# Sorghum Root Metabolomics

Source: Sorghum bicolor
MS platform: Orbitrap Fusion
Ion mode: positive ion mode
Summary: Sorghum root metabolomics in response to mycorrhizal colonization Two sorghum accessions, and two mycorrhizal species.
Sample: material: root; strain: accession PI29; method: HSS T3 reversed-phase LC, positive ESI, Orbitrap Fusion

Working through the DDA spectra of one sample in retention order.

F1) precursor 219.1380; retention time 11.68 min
147.1167/100% <C11H15+ (loss of C3H4O2)> | 131.0853/86% <C10H11+ (loss of C4H8O2)> | 173.1325/84% <C13H17+ (loss of CH2O2)> | 105.0695/75% <C8H9+> | 145.1011/63% <C11H13+ (loss of C3H6O2)> | 117.0696/60% <C9H9+> | 119.0852/60% <C9H11+> | 91.0538/54% <C7H7+> | 133.1009/48% <C10H13+ (loss of C4H6O2)> | 159.1167/43% <C12H15+ (loss of C2H4O2)> | 149.0596/39% <C9H9O2+ (loss of C5H10)> | 201.1275/34% <C14H17O+ (loss of H2O)> | 131.0489/29% | 93.0695/22% <C7H9+> | 163.0752/20% <C10H11O2+ (loss of C4H8)> | 103.0538/20% <C8H7+> | 145.0647/18% <C10H9O+ (loss of C4H10O)> | 168.0933/18% | 95.0852/18% <C7H11+> | 81.0695/16% <C6H9+> | 159.0802/15% <C11H11O+ (loss of C3H8O)> | 155.0855/15% <C12H11+ (loss of C2H8O2)> | 183.1170/14% <C14H15+ (loss of 2 H2O)> | 107.0853/14% <C8H11+> | 121.0644/14% <C8H9O+ (loss of C6H10O)> | 158.1088/13% | 143.0855/11% <C11H11+ (loss of C3H8O2)> | 129.0696/10% <C10H9+ (loss of C4H10O2)> | 144.0932/9% | 107.0489/9% | 157.1009/8% <C12H13+ (loss of C2H6O2)> | 95.0487/7% <C6H7O+> | 115.0539/7% <C9H7+> | 135.0804/7% <C9H11O+ (loss of C5H8O)> | 133.0644/5% <C9H9O+ (loss of C5H10O)> | 173.0962/5% <C12H13O+ (loss of C2H6O)>
Interpretation: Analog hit: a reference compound | C=C(C(=O)O)C1CCC2(C)CCCC(=C)C2C1O | [M+H-H2O]+ | delta -14.0157 | -CH2. That gives C14H19O2+. The link is tentative.

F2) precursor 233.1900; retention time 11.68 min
191.1427/100% <C13H19O+ (loss of C3H6)> | 119.0851/48% <C9H11+> | 177.1272/19% <C12H17O+ (loss of C4H8)> | 95.0851/18% <C7H11+> | 159.1167/15% <C12H15+ (loss of C4H10O)> | 133.1010/11% <C10H13+> | 173.1317/10% <C13H17+ (loss of C3H8O)> | 121.1005/8% <C9H13+> | 135.1162/8% <C10H15+ (loss of C6H10O)> | 113.0954/7% <C7H13O+> | 145.1004/6% <C11H13+ (loss of C5H12O)> | 189.1634/6% <C14H21+ (loss of C2H4O)> | 147.1166/6% <C11H15+ (loss of C5H10O)> | 175.1477/6% <C13H19+ (loss of C3H6O)> | 105.0695/6% <C8H9+> | 131.0856/5% <C10H11+> | 191.1758/5% | 109.1012/5% <C8H13+> | 197.9635/4% | 123.0801/4% <C8H11O+> | 151.1125/4% | 152.9552/4% | 125.1569/4%
Interpretation: Ion formula C16H25O+; adduct and structure open.

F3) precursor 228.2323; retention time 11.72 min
228.2322/100% <C14H30NO+ (precursor)> | 88.0752/21% <C4H10NO+> | 196.1411/4% | 81.9954/3% | 166.8418/3%
Interpretation: C14H30NO+; most likely C14H29NO as [M+H]+. No structure assigned.
Candidates for C14H29NO [M+H]+, with the chance of each: Tetradecanamide, CCCCCCCCCCCCCC(N)=O 34% | not listed 66%

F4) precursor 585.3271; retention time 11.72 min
283.2421/100% <C21H31+> | 257.2263/33% <C19H29+> | 301.2523/19% <C21H33O+> | 567.1279/17% | 127.0386/16% <C6H7O3+> | 187.1488/9% | 431.1132/7% | 201.1633/7% <C15H21+> | 85.0282/7% <C4H5O2+> | 105.0180/7% <C3H5O4+> | 415.0779/7% | 215.1797/6% <C16H23+> | 147.1169/6% <C11H15+> | 227.1787/6% <C17H23+> | 161.1328/6% <C12H17+> | 537.7924/5% | 109.0286/5% <C6H5O2+> | 302.0919/5% | 120.1305/4% | 203.1798/4% <C15H23+> | 175.1486/4% <C13H19+> | 86.9177/4% | 107.8918/4%
Interpretation: C30H49O11+; most likely C30H48O11 as [M+H]+. No structure assigned. Class: Steroids and steroid derivatives.

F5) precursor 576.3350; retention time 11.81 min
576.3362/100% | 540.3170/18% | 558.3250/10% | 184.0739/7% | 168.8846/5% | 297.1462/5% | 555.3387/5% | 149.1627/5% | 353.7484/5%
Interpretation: Not annotated.

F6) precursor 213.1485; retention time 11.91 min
81.0695/100% <C6H9+> | 93.0695/65% <C7H9+> | 107.0851/47% <C8H11+> | 95.0852/33% <C7H11+> | 91.0538/31% <C7H7+> | 83.0851/24% <C6H11+> | 133.1008/23% <C10H13+ (loss of C2H8O3)> | 131.0853/21% <C10H11+ (loss of C2H10O3)> | 97.0646/17% <C6H9O+> | 117.0695/17% <C9H9+ (loss of C3H12O3)> | 105.0694/17% <C8H9+> | 135.1164/14% <C10H15+ (loss of C2H6O3)> | 121.1009/14% <C9H13+ (loss of C3H8O3)> | 142.0778/13% | 157.1014/12% | 149.1324/12% <C11H17+ (loss of CH2O2 + H2O)> | 83.0488/12% <C5H7O+> | 123.1164/10% <C9H15+ (loss of C3H6O3)> | 111.0803/9% <C7H11O+> | 159.1166/9% <C12H15+ (loss of 3 H2O)> | 95.0486/8% <C6H7O+> | 185.0961/7% | 143.0848/6% <C11H11+ (loss of CH10O3)> | 175.0451/6% | 109.1009/5% <C8H13+> | 145.8271/5%
Interpretation: Ion formula C12H21O3+; adduct and structure open.
Candidates for C12H22O4 [M+H-H2O]+, with the chance of each: Dodecanedioic acid, O=C(O)CCCCCCCCCCC(=O)O 13% | not listed 87%

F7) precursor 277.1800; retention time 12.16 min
135.0800/100% <C9H11O+> | 109.0645/42% <C7H9O+> | 107.0851/34% <C8H11+> | 93.0696/22% <C7H9+> | 133.1007/18% <C10H13+> | 81.0695/18% <C6H9+> | 119.0851/15% <C9H11+> | 105.0694/15% <C8H9+> | 121.1006/13% <C9H13+> | 151.1113/12% <C10H15O+> | 117.0693/11% <C9H9+> | 91.0540/11% <C7H7+> | 135.1169/10% <C10H15+> | 95.0853/9% <C7H11+> | 137.0962/9% <C9H13O+> | 175.1483/9% <C13H19+> | 131.0852/9% <C10H11+> | 109.1014/8% <C8H13+> | 161.0964/8% <C11H13O+> | 145.1005/8% <C11H13+> | 107.0491/8% <C7H7O+> | 143.0853/6% <C11H11+> | 161.1327/6% <C12H17+> | 147.1161/5% <C11H15+> | 185.1321/5% <C14H17+ (loss of C3H8O3)> | 89.9593/4% | 157.1021/4% | 201.1630/4% <C15H21+ (loss of C2H4O3)> | 149.0960/4% <C10H13O+> | 270.0385/4% | 123.0807/4% | 114.0917/3%
Interpretation: Ion formula C17H25O3+; adduct and structure open.

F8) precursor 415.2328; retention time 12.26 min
125.0957/100% <C8H13O+> | 97.1008/86% <C7H13+> | 189.1120/30% <C9H17O4+> | 83.0852/25% <C6H11+> | 107.0851/25% <C8H11+> | 227.1278/13% <C12H19O4+> | 171.1008/12% <C9H15O3+> | 153.0909/10% <C9H13O2+> | 135.0803/10% <C9H11O+> | 380.4485/6% | 284.1910/6% | 108.9880/5%
Interpretation: Ion formula C21H35O8+; adduct and structure open.
